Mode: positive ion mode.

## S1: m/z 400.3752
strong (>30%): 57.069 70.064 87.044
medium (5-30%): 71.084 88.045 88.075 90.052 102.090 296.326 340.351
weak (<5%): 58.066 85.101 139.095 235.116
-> Composition C24H50NO3+; not identified further. Retention 3.1 min.
Structure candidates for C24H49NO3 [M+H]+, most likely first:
45% 2-[2-hydroxyethyl(octadecyl)amino]ethyl acetate, CCCCCCCCCCCCCCCCCCN(CCO)CCOC(C)=O
55% none of these
Peak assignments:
m/z 57.069 C4H9+
m/z 70.064 C4H8N+
m/z 71.084 C5H11+
m/z 85.101 C6H13+
m/z 87.044 C4H7O2+
m/z 88.075 C4H10NO+
m/z 102.090 C5H12NO+

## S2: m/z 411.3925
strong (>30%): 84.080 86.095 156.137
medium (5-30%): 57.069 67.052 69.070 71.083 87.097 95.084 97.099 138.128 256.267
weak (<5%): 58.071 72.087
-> Tentative composition C25H51N2O2+. Retention 2.6 min.
Peak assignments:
m/z 57.069 C4H9+
m/z 67.052 C5H7+
m/z 69.070 C5H9+
m/z 84.080 C5H10N+
m/z 86.095 C5H12N+
m/z 95.084 C7H11+
m/z 138.128 C9H16N+
m/z 156.137 C9H18NO+

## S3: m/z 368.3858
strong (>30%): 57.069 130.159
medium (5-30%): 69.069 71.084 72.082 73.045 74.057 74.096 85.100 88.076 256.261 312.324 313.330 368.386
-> C24H50NO+; most likely C24H49NO as [M+H]+. No structure assigned. Likely class: Fatty Acyls. Retention 3.4 min.
Structure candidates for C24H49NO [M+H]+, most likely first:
10% N,N-dibutylhexadecanamide, CCCCCCCCCCCCCCCC(=O)N(CCCC)CCCC
4% N-octylhexadecanamide, CCCCCCCCCCCCCCCC(=O)NCCCCCCCC
3% CCCCCCCCCCCCCCCC(=O)N(CC(C)C)CC(C)C (in silico)
83% none of these
Peak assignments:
m/z 57.069 C4H9+
m/z 69.069 C5H9+
m/z 71.084 C5H11+
m/z 72.082 C4H10N+
m/z 74.096 C4H12N+
m/z 85.100 C6H13+
m/z 88.076 C4H10NO+
m/z 130.159 C8H20N+
m/z 256.261 C16H34NO+ (C8H16 lost)
m/z 312.324 C20H42NO+ (C4H8 lost)
m/z 368.386 C24H50NO+ (precursor)

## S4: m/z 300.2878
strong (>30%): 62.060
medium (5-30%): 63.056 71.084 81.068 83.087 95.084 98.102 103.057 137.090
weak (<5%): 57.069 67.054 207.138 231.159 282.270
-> Lipid: NAE 16:0 (C18H37NO2, [M+H]+). Retention 2.8 min.
Peak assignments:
m/z 62.060 C2H8NO+
m/z 67.054 C5H7+
m/z 71.084 C5H11+
m/z 95.084 C7H11+

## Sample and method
Source: Antarctic bacteria
MS platform: Agilent QTOF
Sample metadata: medium: YES; treatment: untreated control
Project: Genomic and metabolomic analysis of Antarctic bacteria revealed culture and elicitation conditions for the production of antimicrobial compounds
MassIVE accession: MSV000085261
